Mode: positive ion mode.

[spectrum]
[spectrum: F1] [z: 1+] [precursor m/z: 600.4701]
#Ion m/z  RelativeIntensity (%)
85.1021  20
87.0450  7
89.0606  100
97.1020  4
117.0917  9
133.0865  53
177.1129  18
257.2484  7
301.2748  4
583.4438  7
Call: Ion formula C30H66NO10+; adduct and structure open. Class: Organooxygen compounds. (p = 1.00). RT 450 s.
Peak assignments: 85.1021 C6H13+ | 87.0450 C4H7O2+ | 89.0606 C4H9O2+ | 97.1020 C7H13+ | 117.0917 C6H13O2+ | 133.0865 C6H13O3+ | 177.1129 C8H17O4+ | 257.2484 C16H33O2+ | 301.2748 C18H37O3+ | 583.4438 C30H63O10+ (loss of NH3)

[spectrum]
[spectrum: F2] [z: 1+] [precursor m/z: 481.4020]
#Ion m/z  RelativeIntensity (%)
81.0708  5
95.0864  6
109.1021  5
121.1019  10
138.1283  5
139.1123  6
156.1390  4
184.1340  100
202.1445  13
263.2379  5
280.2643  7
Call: Ion formula C28H53N2O4+; adduct and structure open. (p = 0.97). RT 455 s.
Peak assignments: 81.0708 C6H9+ | 95.0864 C7H11+ | 109.1021 C8H13+ | 121.1019 C9H13+ | 138.1283 C9H16N+ | 139.1123 C9H15O+ | 156.1390 C9H18NO+ | 184.1340 C10H18NO2+ | 202.1445 C10H20NO3+ | 263.2379 C18H31O+ | 280.2643 C18H34NO+

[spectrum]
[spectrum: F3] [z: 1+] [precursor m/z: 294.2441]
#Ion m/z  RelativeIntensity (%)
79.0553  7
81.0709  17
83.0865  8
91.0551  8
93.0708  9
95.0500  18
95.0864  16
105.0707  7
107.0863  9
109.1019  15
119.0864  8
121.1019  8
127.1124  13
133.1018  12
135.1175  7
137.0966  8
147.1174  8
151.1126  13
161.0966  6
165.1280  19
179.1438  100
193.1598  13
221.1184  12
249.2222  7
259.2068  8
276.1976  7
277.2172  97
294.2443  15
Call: Ion formula C18H32NO2+; adduct and structure open. (p = 1.00). RT 454 s.
Peak assignments: 79.0553 C6H7+ | 81.0709 C6H9+ | 83.0865 C6H11+ | 91.0551 C7H7+ | 93.0708 C7H9+ | 95.0500 C6H7O+ | 95.0864 C7H11+ | 105.0707 C8H9+ | 107.0863 C8H11+ | 109.1019 C8H13+ | 119.0864 C9H11+ | 121.1019 C9H13+ | 127.1124 C8H15O+ | 133.1018 C10H13+ | 135.1175 C10H15+ | 137.0966 C9H13O+ | 147.1174 C11H15+ | 151.1126 C10H15O+ | 161.0966 C11H13O+ | 165.1280 C11H17O+ | 179.1438 C12H19O+ | 193.1598 C13H21O+ | 249.2222 C17H29O+ (loss of CH3NO) | 259.2068 C18H27O+ (loss of H2O + NH3) | 277.2172 C18H29O2+ (loss of NH3) | 294.2443 C18H32NO2+ precursor

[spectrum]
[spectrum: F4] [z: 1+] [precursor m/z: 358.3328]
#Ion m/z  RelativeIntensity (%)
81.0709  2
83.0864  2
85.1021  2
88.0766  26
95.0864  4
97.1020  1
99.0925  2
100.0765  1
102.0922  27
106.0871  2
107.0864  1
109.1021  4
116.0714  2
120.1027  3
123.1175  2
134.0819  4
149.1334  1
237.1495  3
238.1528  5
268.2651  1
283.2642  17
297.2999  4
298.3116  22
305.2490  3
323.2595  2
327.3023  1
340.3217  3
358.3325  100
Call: Ion formula C21H44NO3+; adduct and structure open. (p = 0.98). RT 444 s.
Peak assignments: 81.0709 C6H9+ | 83.0864 C6H11+ | 85.1021 C6H13+ | 95.0864 C7H11+ | 97.1020 C7H13+ | 107.0864 C8H11+ | 109.1021 C8H13+ | 123.1175 C9H15+ | 149.1334 C11H17+ | 268.2651 C17H34NO+ (loss of C4H10O2) | 283.2642 C18H35O2+ (loss of C3H9NO) | 298.3116 C19H40NO+ (loss of C2H4O2) | 340.3217 C21H42NO2+ (loss of H2O) | 358.3325 C21H44NO3+ precursor

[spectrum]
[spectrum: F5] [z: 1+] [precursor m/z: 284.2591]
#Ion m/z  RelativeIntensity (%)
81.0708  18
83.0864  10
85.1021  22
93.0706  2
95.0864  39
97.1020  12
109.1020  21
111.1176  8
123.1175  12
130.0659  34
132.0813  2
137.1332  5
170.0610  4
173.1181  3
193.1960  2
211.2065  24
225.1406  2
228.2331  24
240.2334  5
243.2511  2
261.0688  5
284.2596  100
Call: Ion formula C17H34NO2+; adduct and structure open. (p = 0.98). RT 456 s.
Structure candidates for C17H33NO2 [M+H]+, most likely first: N-(2-oxopropyl)tetradecanamide, CCCCCCCCCCCCCC(=O)NCC(C)=O 8% | CCCCCCCCCCCCCC(=O)NCCC=O (in silico) 8% | other 84%
Peak assignments: 81.0708 C6H9+ | 83.0864 C6H11+ | 85.1021 C6H13+ | 93.0706 C7H9+ | 95.0864 C7H11+ | 97.1020 C7H13+ | 109.1020 C8H13+ | 111.1176 C8H15+ | 123.1175 C9H15+ | 137.1332 C10H17+ | 193.1960 C14H25+ (loss of C3H9NO2) | 211.2065 C14H27O+ (loss of C3H7NO) | 228.2331 C14H30NO+ (loss of C3H4O) | 240.2334 C15H30NO+ (loss of C2H4O) | 284.2596 C17H34NO2+ precursor

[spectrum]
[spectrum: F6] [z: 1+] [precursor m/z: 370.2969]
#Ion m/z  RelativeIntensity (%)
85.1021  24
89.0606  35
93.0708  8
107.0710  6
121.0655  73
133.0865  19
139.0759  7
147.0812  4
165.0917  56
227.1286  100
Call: C21H40NO4+; most likely C21H36O4 as [M+NH4]+. No structure assigned. Class: Phenol ethers. (p = 0.99). RT 454 s.
Structure candidates for C21H36O4 [M+NH4]+, most likely first: CCCCCCC(C)(C)c1ccc(OCCOCCOCCO)cc1 29% | other 71%
Peak assignments: 85.1021 C6H13+ | 93.0708 C7H9+ | 107.0710 C4H11O3+ | 121.0655 C8H9O+ | 139.0759 C8H11O2+ | 147.0812 C10H11O+ | 165.0917 C10H13O2+ | 227.1286 C12H19O4+

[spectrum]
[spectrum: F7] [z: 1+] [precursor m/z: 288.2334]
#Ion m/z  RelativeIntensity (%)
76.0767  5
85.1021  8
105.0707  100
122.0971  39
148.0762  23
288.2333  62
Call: Level 3: related to the [M+H-H2O]+ ion of 3-hydroxynonanoyl phenethylamine, CCCCCCC(O)CC(=O)NCCc1ccccc1, with +C2H4 (+28.0313 Da). Ion formula C19H30NO+. Most simply C2H4 more (chain two carbons longer, or two methyls), position undetermined. RT 447 s.
Peak assignments: 85.1021 C6H13+ | 105.0707 C8H9+ | 122.0971 C8H12N+ | 148.0762 C9H10NO+ | 288.2333 C19H30NO+ precursor

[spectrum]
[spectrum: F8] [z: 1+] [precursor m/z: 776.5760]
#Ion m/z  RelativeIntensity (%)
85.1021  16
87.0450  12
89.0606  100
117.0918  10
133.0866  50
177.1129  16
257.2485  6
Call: C38H82NO14+; most likely C38H78O14 as [M+NH4]+. No structure assigned. (p = 0.91). RT 455 s.
Structure candidates for C38H78O14 [M+NH4]+, most likely first: CCCCCCCCCCCCOCCOCCOCCOCCOCCOCCOCCOCCOCCOCCOCCOCCOCCO 30% | other 70%
Peak assignments: 85.1021 C6H13+ | 87.0450 C4H7O2+ | 89.0606 C4H9O2+ | 117.0918 C6H13O2+ | 133.0866 C6H13O3+ | 177.1129 C8H17O4+ | 257.2485 C16H33O2+

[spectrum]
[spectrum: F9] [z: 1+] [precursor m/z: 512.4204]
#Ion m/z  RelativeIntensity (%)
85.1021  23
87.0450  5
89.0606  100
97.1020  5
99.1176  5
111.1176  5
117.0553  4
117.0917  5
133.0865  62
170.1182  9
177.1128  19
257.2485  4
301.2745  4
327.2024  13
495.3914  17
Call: C26H58NO8+; most likely C26H54O8 as [M+NH4]+. No structure assigned. Class: Organooxygen compounds. (p = 0.99). RT 448 s.
Structure candidates for C26H54O8 [M+NH4]+, most likely first: Dodecylheptaglycol, CCCCCCCCCCCCOCCOCCOCCOCCOCCOCCOCCO 30% | other 70%
Peak assignments: 85.1021 C6H13+ | 87.0450 C4H7O2+ | 89.0606 C4H9O2+ | 97.1020 C7H13+ | 99.1176 C7H15+ | 111.1176 C8H15+ | 117.0553 C5H9O3+ | 117.0917 C6H13O2+ | 133.0865 C6H13O3+ | 170.1182 C9H16NO2+ | 177.1128 C8H17O4+ | 257.2485 C16H33O2+ | 327.2024 C14H31O8+ | 495.3914 C26H55O8+ (loss of NH3)

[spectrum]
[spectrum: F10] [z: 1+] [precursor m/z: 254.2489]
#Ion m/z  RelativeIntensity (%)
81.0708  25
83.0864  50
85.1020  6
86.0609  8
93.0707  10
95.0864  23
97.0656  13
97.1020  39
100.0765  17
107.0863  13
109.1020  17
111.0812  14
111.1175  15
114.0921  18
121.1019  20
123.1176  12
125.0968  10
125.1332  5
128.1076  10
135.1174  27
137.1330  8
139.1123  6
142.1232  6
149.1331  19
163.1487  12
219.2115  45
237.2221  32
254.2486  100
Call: Ion formula C16H32NO+; adduct and structure open. Possibly formed in the source. (p = 1.00). RT 459 s.
Peak assignments: 81.0708 C6H9+ | 83.0864 C6H11+ | 85.1020 C6H13+ | 86.0609 C4H8NO+ | 93.0707 C7H9+ | 95.0864 C7H11+ | 97.0656 C6H9O+ | 97.1020 C7H13+ | 100.0765 C5H10NO+ | 107.0863 C8H11+ | 109.1020 C8H13+ | 111.0812 C7H11O+ | 111.1175 C8H15+ | 114.0921 C6H12NO+ | 121.1019 C9H13+ | 123.1176 C9H15+ | 125.0968 C8H13O+ | 125.1332 C9H17+ | 128.1076 C7H14NO+ | 135.1174 C10H15+ | 137.1330 C10H17+ | 139.1123 C9H15O+ | 142.1232 C8H16NO+ | 219.2115 C16H27+ (loss of H2O + NH3) | 237.2221 C16H29O+ (loss of NH3) | 254.2486 C16H32NO+ precursor

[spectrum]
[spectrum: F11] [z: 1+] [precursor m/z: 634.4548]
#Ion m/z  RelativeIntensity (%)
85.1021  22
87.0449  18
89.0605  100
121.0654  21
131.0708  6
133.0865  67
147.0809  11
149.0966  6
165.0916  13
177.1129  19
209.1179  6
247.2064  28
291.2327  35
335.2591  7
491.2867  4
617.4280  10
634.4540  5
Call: Putatively Nonoxynol-9 (C33H60O10, [M+NH4]+): CCCCCCCCCc1ccc(OCCOCCOCCOCCOCCOCCOCCOCCOCCO)cc1. RT 448 s.
Peak assignments: 85.1021 C6H13+ | 87.0449 C4H7O2+ | 89.0605 C4H9O2+ | 121.0654 C8H9O+ | 131.0708 C6H11O3+ | 133.0865 C6H13O3+ | 147.0809 C10H11O+ | 149.0966 C10H13O+ | 165.0916 C10H13O2+ | 177.1129 C8H17O4+ | 209.1179 C12H17O3+ | 247.2064 C17H27O+ | 291.2327 C19H31O2+ | 335.2591 C21H35O3+ | 491.2867 C24H43O10+ | 617.4280 C33H61O10+ (loss of NH3) | 634.4540 C33H64NO10+ precursor

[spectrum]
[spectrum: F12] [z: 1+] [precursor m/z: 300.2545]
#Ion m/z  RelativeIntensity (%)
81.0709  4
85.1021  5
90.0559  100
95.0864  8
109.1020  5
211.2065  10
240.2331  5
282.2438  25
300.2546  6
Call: C17H34NO3+; most likely C17H33NO3 as [M+H]+. No structure assigned. (p = 0.99). RT 442 s.
Structure candidates for C17H33NO3 [M+H]+, most likely first: 3-(tetradecanoylamino)propanoic acid, CCCCCCCCCCCCCC(=O)NCCC(=O)O 38% | other 62%
Peak assignments: 81.0709 C6H9+ | 85.1021 C6H13+ | 90.0559 C3H8NO2+ | 95.0864 C7H11+ | 109.1020 C8H13+ | 211.2065 C14H27O+ (loss of C3H7NO2) | 240.2331 C15H30NO+ (loss of C2H4O2) | 282.2438 C17H32NO2+ (loss of H2O) | 300.2546 C17H34NO3+ precursor

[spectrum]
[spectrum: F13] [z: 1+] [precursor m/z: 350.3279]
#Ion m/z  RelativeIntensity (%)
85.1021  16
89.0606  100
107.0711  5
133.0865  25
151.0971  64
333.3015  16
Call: C19H44NO4+; most likely C19H40O4 as [M+NH4]+. No structure assigned. (p = 0.96). RT 457 s.
Structure candidates for C19H40O4 [M+NH4]+, most likely first: 2-[2-(2-tridecoxyethoxy)ethoxy]ethanol, CCCCCCCCCCCCCOCCOCCOCCO 30% | other 70%
Peak assignments: 85.1021 C6H13+ | 107.0711 C4H11O3+ | 151.0971 C6H15O4+ | 333.3015 C19H41O4+ (loss of NH3)

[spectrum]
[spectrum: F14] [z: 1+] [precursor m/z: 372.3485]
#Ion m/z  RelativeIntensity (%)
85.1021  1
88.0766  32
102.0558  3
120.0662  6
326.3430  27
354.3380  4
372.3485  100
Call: C22H46NO3+; most likely C22H45NO3 as [M+H]+. No structure assigned. (p = 0.99). RT 458 s.
Peak assignments: 85.1021 C6H13+ | 88.0766 C4H10NO+ | 102.0558 C4H8NO2+ | 120.0662 C4H10NO3+ | 326.3430 C21H44NO+ (loss of CH2O2) | 354.3380 C22H44NO2+ (loss of H2O) | 372.3485 C22H46NO3+ precursor

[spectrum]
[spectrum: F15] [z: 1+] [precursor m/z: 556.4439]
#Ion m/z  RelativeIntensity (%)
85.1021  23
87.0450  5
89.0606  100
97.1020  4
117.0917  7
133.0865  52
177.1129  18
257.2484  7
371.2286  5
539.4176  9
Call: Ion formula C28H62NO9+; adduct and structure open. (p = 1.00). RT 450 s.
Peak assignments: 85.1021 C6H13+ | 87.0450 C4H7O2+ | 89.0606 C4H9O2+ | 97.1020 C7H13+ | 117.0917 C6H13O2+ | 133.0865 C6H13O3+ | 177.1129 C8H17O4+ | 257.2484 C16H33O2+ | 371.2286 C16H35O9+ | 539.4176 C28H59O9+ (loss of NH3)

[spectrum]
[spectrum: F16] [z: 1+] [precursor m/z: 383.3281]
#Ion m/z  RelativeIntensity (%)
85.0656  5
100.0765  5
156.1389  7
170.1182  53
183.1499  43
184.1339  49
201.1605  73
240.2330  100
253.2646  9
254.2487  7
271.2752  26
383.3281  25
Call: Tentative composition C22H43N2O3+. (p = 0.83). RT 458 s.
Peak assignments: 85.0656 C5H9O+ | 100.0765 C5H10NO+ | 156.1389 C9H18NO+ | 170.1182 C9H16NO2+ | 183.1499 C10H19N2O+ | 184.1339 C10H18NO2+ | 201.1605 C10H21N2O2+ | 240.2330 C15H30NO+ | 253.2646 C16H33N2+ | 254.2487 C16H32NO+ | 271.2752 C16H35N2O+ | 383.3281 C22H43N2O3+ precursor

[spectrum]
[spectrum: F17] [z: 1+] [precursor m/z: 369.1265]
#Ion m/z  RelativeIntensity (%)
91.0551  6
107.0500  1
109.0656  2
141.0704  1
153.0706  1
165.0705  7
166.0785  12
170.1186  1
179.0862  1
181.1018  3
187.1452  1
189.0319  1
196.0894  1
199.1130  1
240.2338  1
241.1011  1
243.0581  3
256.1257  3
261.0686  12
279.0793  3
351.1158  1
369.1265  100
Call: Ion formula C21H22O4P+; adduct and structure open. (p = 1.00). RT 456 s.
Peak assignments: 91.0551 C7H7+ | 107.0500 C7H7O+ | 109.0656 C7H9O+ | 141.0704 C11H9+ | 153.0706 C12H9+ | 165.0705 C13H9+ | 166.0785 C13H10+• | 179.0862 C14H11+ | 181.1018 C14H13+ | 189.0319 C7H10O4P+ | 199.1130 C14H15O+ | 256.1257 C20H16+• | 261.0686 C14H14O3P+ | 279.0793 C14H16O4P+ (loss of C7H6) | 351.1158 C21H20O3P+ (loss of H2O) | 369.1265 C21H22O4P+ precursor

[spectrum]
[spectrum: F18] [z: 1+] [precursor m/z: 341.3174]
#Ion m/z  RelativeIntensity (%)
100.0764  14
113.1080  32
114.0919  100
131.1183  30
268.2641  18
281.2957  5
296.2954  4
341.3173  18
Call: C20H41N2O2+; most likely C20H40N2O2 as [M+H]+. No structure assigned. (p = 0.94). RT 446 s.
Structure candidates for C20H40N2O2 [M+H]+, most likely first: N-Acetyl-Myristoyl-Putrescine, CCCCCCCCCCCCCC(=O)NCCCCNC(C)=O (in silico) 9% | other 91%
Peak assignments: 100.0764 C5H10NO+ | 113.1080 C6H13N2+ | 114.0919 C6H12NO+ | 131.1183 C6H15N2O+ | 268.2641 C17H34NO+ (loss of C3H7NO) | 281.2957 C18H37N2+ (loss of C2H4O2) | 296.2954 C19H38NO+ (loss of CH3NO) | 341.3173 C20H41N2O2+ precursor

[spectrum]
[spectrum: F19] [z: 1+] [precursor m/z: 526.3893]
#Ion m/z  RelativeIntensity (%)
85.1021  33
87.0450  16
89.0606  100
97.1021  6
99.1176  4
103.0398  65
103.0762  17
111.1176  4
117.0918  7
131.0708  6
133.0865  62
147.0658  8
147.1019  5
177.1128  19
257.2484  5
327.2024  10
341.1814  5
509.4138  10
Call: Level 4: C33H48O4 | [M+NH4]+. RT 458 s.
Peak assignments: 85.1021 C6H13+ | 87.0450 C4H7O2+ | 97.1021 C7H13+ | 99.1176 C7H15+ | 103.0398 C4H7O3+ | 103.0762 C5H11O2+ | 111.1176 C8H15+ | 117.0918 C6H13O2+ | 131.0708 C6H11O3+ | 147.0658 C6H11O4+ | 147.1019 C7H15O3+ | 257.2484 C16H33O2+

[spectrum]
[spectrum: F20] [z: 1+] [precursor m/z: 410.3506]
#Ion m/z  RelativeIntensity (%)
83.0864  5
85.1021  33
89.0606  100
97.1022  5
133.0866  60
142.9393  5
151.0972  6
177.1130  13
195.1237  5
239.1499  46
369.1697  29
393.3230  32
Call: C21H48NO6+; most likely C21H44O6 as [M+NH4]+. No structure assigned. (p = 0.91). RT 444 s.
Peak assignments: 83.0864 C6H11+ | 85.1021 C6H13+ | 97.1022 C7H13+ | 151.0972 C6H15O4+ | 195.1237 C8H19O5+ | 239.1499 C10H23O6+ | 393.3230 C21H45O6+ (loss of NH3)

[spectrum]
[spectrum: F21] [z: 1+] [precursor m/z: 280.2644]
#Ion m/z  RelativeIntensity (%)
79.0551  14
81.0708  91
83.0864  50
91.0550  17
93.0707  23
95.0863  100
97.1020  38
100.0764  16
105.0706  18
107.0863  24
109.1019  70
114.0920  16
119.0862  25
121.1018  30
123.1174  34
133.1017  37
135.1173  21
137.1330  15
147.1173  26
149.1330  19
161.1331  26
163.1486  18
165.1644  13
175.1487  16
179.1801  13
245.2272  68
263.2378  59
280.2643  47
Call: Ion formula C18H34NO+; adduct and structure open. (p = 0.99). RT 458 s.
Peak assignments: 79.0551 C6H7+ | 81.0708 C6H9+ | 83.0864 C6H11+ | 91.0550 C7H7+ | 93.0707 C7H9+ | 95.0863 C7H11+ | 97.1020 C7H13+ | 100.0764 C5H10NO+ | 105.0706 C8H9+ | 107.0863 C8H11+ | 109.1019 C8H13+ | 114.0920 C6H12NO+ | 119.0862 C9H11+ | 121.1018 C9H13+ | 123.1174 C9H15+ | 133.1017 C10H13+ | 135.1173 C10H15+ | 137.1330 C10H17+ | 147.1173 C11H15+ | 149.1330 C11H17+ | 163.1486 C12H19+ | 165.1644 C12H21+ | 179.1801 C13H23+ | 245.2272 C18H29+ (loss of H2O + NH3) | 263.2378 C18H31O+ (loss of NH3) | 280.2643 C18H34NO+ precursor

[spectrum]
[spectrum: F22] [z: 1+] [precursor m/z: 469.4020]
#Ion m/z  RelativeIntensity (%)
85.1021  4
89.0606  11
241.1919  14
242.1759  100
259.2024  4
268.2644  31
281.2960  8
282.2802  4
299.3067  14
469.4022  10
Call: C27H53N2O4+; most likely C27H52N2O4 as [M+H]+. No structure assigned. (p = 0.97). RT 454 s.
Structure candidates for C27H52N2O4 [M+H]+, most likely first: CCCCCCCCCCCCCC(=O)NCCCN(C)C(=O)CCCCCCCC(=O)O (in silico) 11% | other 89%
Peak assignments: 85.1021 C6H13+ | 241.1919 C13H25N2O2+ | 242.1759 C13H24NO3+ | 259.2024 C13H27N2O3+ | 268.2644 C17H34NO+ | 281.2960 C18H37N2+ | 282.2802 C18H36NO+ | 299.3067 C18H39N2O+ | 469.4022 C27H53N2O4+ precursor

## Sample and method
The study covers: Epicoccum, Bacillus
Acquired on: Q Exactive
Preparation in this study: Crude extracts of 1 L cultures grown for 1 week; analysed on a Q Exactive mass spectrometer.
Time: 1 week
Material: crude extract of culture
Dataset: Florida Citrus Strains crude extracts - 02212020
